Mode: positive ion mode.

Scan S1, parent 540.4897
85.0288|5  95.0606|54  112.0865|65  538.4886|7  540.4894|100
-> Likely formula C35H61N3O ([M+H]+, ion C35H62N3O+). Class: Fatty Acyls. Estimated probability 0.97. Elutes at 1021 s.
Peaks: 540.4894 = precursor; 112.0865 = C5H10N3+; 95.0606 = C5H7N2+

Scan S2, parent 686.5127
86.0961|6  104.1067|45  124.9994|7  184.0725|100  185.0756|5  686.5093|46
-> [M+H]+ of PC O-30:3, C38H72NO7P (rule-based lipid annotation). Elutes at 1066 s.
Peaks: 686.5093 = precursor; 184.0725 = C5H15NO4P+; 124.9994 = C2H6O4P+; 104.1067 = C5H14NO+; 86.0961 = C5H12N+

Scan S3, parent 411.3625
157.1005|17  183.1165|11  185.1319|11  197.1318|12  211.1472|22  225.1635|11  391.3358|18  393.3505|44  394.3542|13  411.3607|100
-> The ion is C29H47O+. Estimated probability 0.99. Elutes at 1013 s.
Peaks: 411.3607 = precursor; 393.3505 = C29H45+ loss of H2O; 225.1635 = C17H21+; 211.1472 = C16H19+; 197.1318 = C15H17+; 185.1319 = C14H17+; 183.1165 = C14H15+; 157.1005 = C12H13+

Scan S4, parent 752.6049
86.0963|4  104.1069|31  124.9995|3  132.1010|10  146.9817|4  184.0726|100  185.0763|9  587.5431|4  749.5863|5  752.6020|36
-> Not annotated. Elutes at 1073 s.

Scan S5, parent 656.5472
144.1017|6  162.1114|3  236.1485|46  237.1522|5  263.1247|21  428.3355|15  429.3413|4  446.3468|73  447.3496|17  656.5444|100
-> Level 3: DGTS 28:0 | C38H73NO7 | [M+H]+. Sum composition; the individual chains are not resolved. Elutes at 1078 s.
Peaks: 656.5444 = precursor; 446.3468 = C24H48NO6+; 428.3355 = C24H46NO5+; 236.1485 = C10H22NO5+; 162.1114 = C7H16NO3+; 144.1017 = C7H14NO2+

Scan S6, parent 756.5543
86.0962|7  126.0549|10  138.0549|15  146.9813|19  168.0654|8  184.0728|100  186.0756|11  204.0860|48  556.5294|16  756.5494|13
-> Likely formula C42H78NO8P ([M+H]+, ion C42H79NO8P+). Class: Glycerophospholipids. Estimated probability 0.99. Elutes at 1082 s.
Peaks: 756.5494 = precursor; 556.5294 = C34H70NO4+; 204.0860 = C8H14NO5+; 184.0728 = C5H15NO4P+; 168.0654 = C8H10NO3+; 138.0549 = C7H8NO2+; 126.0549 = C6H8NO2+; 86.0962 = C5H12N+

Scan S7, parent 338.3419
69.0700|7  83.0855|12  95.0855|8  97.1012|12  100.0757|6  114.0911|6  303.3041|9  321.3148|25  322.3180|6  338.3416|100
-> Likely formula C22H43NO ([M+H]+, ion C22H44NO+). Class: Fatty Acyls. Estimated probability 0.98. Elutes at 1011 s.
Peaks: 338.3416 = precursor; 321.3148 = C22H41O+ loss of NH3; 303.3041 = C22H39+ loss of H2O + NH3; 114.0911 = C6H12NO+; 100.0757 = C5H10NO+; 97.1012 = C7H13+; 95.0855 = C7H11+; 83.0855 = C6H11+; 69.0700 = C5H9+

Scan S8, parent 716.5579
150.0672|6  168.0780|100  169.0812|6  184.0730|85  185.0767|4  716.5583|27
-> Lipid: PC O-32:2 (C40H78NO7P, [M+H]+). Only the total of carbons and double bonds is known. Elutes at 982 s.
Peaks: 716.5583 = precursor; 184.0730 = C5H15NO4P+; 168.0780 = C5H15NO3P+

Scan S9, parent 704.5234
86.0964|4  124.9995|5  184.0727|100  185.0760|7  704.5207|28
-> Fragments are those of a phosphatidylcholine. Mass fits PC 30:1, C38H74NO8P, as [M+H]+. Elutes at 1069 s.
Peaks: 704.5207 = precursor; 184.0727 = C5H15NO4P+; 124.9995 = C2H6O4P+; 86.0964 = C5H12N+

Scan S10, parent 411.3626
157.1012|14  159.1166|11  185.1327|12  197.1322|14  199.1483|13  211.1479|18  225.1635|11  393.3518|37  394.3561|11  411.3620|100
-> The ion is C29H47O+. Estimated probability 0.99. Elutes at 1021 s.
Peaks: 411.3620 = precursor; 393.3518 = C29H45+ loss of H2O; 225.1635 = C17H21+; 211.1479 = C16H19+; 199.1483 = C15H19+; 197.1322 = C15H17+; 185.1327 = C14H17+; 159.1166 = C12H15+; 157.1012 = C12H13+

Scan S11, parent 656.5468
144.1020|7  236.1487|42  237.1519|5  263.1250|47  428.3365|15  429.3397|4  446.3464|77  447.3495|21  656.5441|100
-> [M+H]+ of DGTS 28:0, C38H73NO7 (rule-based lipid annotation). Only the total of carbons and double bonds is known. Elutes at 1080 s.
Peaks: 656.5441 = precursor; 446.3464 = C24H48NO6+; 428.3365 = C24H46NO5+; 236.1487 = C10H22NO5+; 144.1020 = C7H14NO2+

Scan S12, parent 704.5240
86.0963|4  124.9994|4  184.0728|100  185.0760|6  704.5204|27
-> Lipid: PC 30:1 (C38H74NO8P, [M+H]+). Elutes at 1070 s.
Peaks: 704.5204 = precursor; 184.0728 = C5H15NO4P+; 124.9994 = C2H6O4P+

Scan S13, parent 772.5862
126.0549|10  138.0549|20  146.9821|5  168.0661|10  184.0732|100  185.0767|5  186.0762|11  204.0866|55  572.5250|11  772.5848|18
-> Likely formula C43H82NO8P ([M+H]+, ion C43H83NO8P+). Estimated probability 0.94. Elutes at 1041 s.
Peaks: 772.5848 = precursor; 572.5250 = C34H70NO5+; 204.0866 = C8H14NO5+; 184.0732 = C5H15NO4P+; 168.0661 = C8H10NO3+; 138.0549 = C7H8NO2+; 126.0549 = C6H8NO2+

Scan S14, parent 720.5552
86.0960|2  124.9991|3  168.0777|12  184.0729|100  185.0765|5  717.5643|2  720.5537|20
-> Lipid: PC 31:0 (C39H78NO8P, [M+H]+). Sum composition; the individual chains are not resolved. Elutes at 1006 s.
Peaks: 720.5537 = precursor; 184.0729 = C5H15NO4P+; 168.0777 = C5H15NO3P+

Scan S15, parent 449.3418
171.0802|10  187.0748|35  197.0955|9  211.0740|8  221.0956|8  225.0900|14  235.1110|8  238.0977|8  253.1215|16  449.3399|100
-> Best ion formula, uncertain: C31H45O2+. Class: Prenol lipids. Estimated probability 0.88. Elutes at 1089 s.
Peaks: 449.3399 = precursor; 253.1215 = C17H17O2+; 238.0977 = C16H14O2+•; 235.1110 = C17H15O+; 225.0900 = C15H13O2+; 221.0956 = C16H13O+; 211.0740 = C14H11O2+; 197.0955 = C14H13O+; 187.0748 = C12H11O2+; 171.0802 = C12H11O+

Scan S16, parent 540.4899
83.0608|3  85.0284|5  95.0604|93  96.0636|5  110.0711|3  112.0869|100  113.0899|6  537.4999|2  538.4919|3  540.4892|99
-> The ion is C35H62N3O+. Estimated probability 0.99. Elutes at 1024 s.
Peaks: 540.4892 = precursor; 112.0869 = C5H10N3+; 95.0604 = C5H7N2+

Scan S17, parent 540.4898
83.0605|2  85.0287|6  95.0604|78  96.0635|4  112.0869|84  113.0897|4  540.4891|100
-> The ion is C35H62N3O+. Estimated probability 0.99. Elutes at 1034 s.
Peaks: 540.4891 = precursor; 112.0869 = C5H10N3+; 95.0604 = C5H7N2+

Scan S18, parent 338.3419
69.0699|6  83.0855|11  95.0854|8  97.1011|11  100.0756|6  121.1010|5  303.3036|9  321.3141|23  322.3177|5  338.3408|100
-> Likely formula C22H43NO ([M+H]+, ion C22H44NO+). Class: Fatty Acyls. Estimated probability 0.98. Elutes at 1012 s.
Peaks: 338.3408 = precursor; 321.3141 = C22H41O+ loss of NH3; 303.3036 = C22H39+ loss of H2O + NH3; 121.1010 = C9H13+; 100.0756 = C5H10NO+; 97.1011 = C7H13+; 95.0854 = C7H11+; 83.0855 = C6H11+; 69.0699 = C5H9+

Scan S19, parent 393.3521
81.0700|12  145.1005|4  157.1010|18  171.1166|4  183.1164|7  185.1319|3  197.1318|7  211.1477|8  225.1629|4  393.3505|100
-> The ion is C29H45+. Estimated probability 0.99. Elutes at 1016 s.
Structure candidates for C29H44 [M+H]+, most likely first: CCC(CCC(C)C1CCC2C3=C(CCC21C)C1(C)CC=CC=C1C=C3)C(C)C 0.20; not listed 0.80
Peaks: 393.3505 = precursor; 225.1629 = C17H21+; 211.1477 = C16H19+; 197.1318 = C15H17+; 185.1319 = C14H17+; 183.1164 = C14H15+; 171.1166 = C13H15+; 157.1010 = C12H13+; 145.1005 = C11H13+; 81.0700 = C6H9+

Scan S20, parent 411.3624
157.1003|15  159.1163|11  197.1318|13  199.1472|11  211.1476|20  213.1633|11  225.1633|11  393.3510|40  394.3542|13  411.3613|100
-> The ion is C29H47O+. Estimated probability 0.99. Elutes at 1016 s.
Peaks: 411.3613 = precursor; 393.3510 = C29H45+ loss of H2O; 225.1633 = C17H21+; 213.1633 = C16H21+; 211.1476 = C16H19+; 199.1472 = C15H19+; 197.1318 = C15H17+; 159.1163 = C12H15+; 157.1003 = C12H13+

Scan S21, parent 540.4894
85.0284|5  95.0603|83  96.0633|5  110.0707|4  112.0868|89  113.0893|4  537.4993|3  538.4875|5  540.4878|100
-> Likely formula C35H61N3O ([M+H]+, ion C35H62N3O+). Class: Fatty Acyls. Estimated probability 0.98. Elutes at 1023 s.
Peaks: 540.4878 = precursor; 112.0868 = C5H10N3+; 110.0707 = C5H8N3+; 95.0603 = C5H7N2+

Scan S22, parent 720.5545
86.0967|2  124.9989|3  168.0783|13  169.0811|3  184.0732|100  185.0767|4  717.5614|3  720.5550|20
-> Fragments are those of a phosphatidylcholine. Mass fits PC 31:0, C39H78NO8P, as [M+H]+. Only the total of carbons and double bonds is known. Elutes at 1008 s.
Peaks: 720.5550 = precursor; 184.0732 = C5H15NO4P+; 168.0783 = C5H15NO3P+

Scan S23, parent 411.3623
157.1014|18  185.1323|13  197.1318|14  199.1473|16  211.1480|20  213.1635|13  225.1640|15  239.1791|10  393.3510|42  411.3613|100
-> The ion is C29H47O+. Estimated probability 0.99. Elutes at 1022 s.
Peaks: 411.3613 = precursor; 393.3510 = C29H45+ loss of H2O; 239.1791 = C18H23+; 225.1640 = C17H21+; 213.1635 = C16H21+; 211.1480 = C16H19+; 199.1473 = C15H19+; 197.1318 = C15H17+; 185.1323 = C14H17+; 157.1014 = C12H13+

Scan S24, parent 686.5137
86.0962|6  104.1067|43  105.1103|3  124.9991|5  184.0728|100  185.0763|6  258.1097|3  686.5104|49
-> [M+H]+ of PC O-30:3, C38H72NO7P (rule-based lipid annotation). Elutes at 1068 s.
Peaks: 686.5104 = precursor; 184.0728 = C5H15NO4P+; 124.9991 = C2H6O4P+; 104.1067 = C5H14NO+; 86.0962 = C5H12N+

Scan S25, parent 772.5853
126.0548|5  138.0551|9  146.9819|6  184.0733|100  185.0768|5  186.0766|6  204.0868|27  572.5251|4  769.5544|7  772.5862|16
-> Likely formula C43H82NO8P ([M+H]+, ion C43H83NO8P+). Estimated probability 0.94. Elutes at 1039 s.
Peaks: 772.5862 = precursor; 572.5251 = C34H70NO5+; 204.0868 = C8H14NO5+; 184.0733 = C5H15NO4P+; 138.0551 = C7H8NO2+; 126.0548 = C6H8NO2+

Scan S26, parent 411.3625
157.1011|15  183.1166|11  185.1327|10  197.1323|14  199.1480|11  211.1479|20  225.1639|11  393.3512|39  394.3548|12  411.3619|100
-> The ion is C29H47O+. Estimated probability 0.99. Elutes at 1019 s.
Peaks: 411.3619 = precursor; 393.3512 = C29H45+ loss of H2O; 225.1639 = C17H21+; 211.1479 = C16H19+; 199.1480 = C15H19+; 197.1323 = C15H17+; 185.1327 = C14H17+; 183.1166 = C14H15+; 157.1011 = C12H13+

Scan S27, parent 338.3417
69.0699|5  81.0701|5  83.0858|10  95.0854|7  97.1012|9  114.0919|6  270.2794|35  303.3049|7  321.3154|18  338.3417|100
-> Likely formula C22H43NO ([M+H]+, ion C22H44NO+). Estimated probability 0.85. Elutes at 1007 s.
Peaks: 338.3417 = precursor; 321.3154 = C22H41O+ loss of NH3; 303.3049 = C22H39+ loss of H2O + NH3; 270.2794 = C17H36NO+ loss of C5H8; 114.0919 = C6H12NO+; 97.1012 = C7H13+; 95.0854 = C7H11+; 83.0858 = C6H11+; 81.0701 = C6H9+; 69.0699 = C5H9+

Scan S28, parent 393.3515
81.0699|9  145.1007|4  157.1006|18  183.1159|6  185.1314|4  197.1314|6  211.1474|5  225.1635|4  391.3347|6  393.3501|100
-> The ion is C29H45+. Estimated probability 0.99. Elutes at 1014 s.
Structure candidates for C29H44 [M+H]+, most likely first: CCC(CCC(C)C1CCC2C3=C(CCC21C)C1(C)CC=CC=C1C=C3)C(C)C 0.20; not listed 0.80
Peaks: 393.3501 = precursor; 225.1635 = C17H21+; 211.1474 = C16H19+; 197.1314 = C15H17+; 185.1314 = C14H17+; 183.1159 = C14H15+; 157.1006 = C12H13+; 145.1007 = C11H13+; 81.0699 = C6H9+

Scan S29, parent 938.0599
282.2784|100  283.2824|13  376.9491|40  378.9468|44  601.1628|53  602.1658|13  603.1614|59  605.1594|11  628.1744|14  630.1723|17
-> Not annotated. Elutes at 966 s.

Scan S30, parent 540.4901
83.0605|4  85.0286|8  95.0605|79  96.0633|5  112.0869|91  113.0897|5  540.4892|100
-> The ion is C35H62N3O+. Class: Fatty Acyls. Estimated probability 0.99. Elutes at 1038 s.
Peaks: 540.4892 = precursor; 112.0869 = C5H10N3+; 95.0605 = C5H7N2+

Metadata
Species: Iotrochota (sponge)
Run details: setting: Solomon Islands; method: C18 reversed phase, positive ESI, Bruker ImpactII Qq-TOF; material: frozen sponge tissue; extract: dichloromethane-methanol (1:1)
Data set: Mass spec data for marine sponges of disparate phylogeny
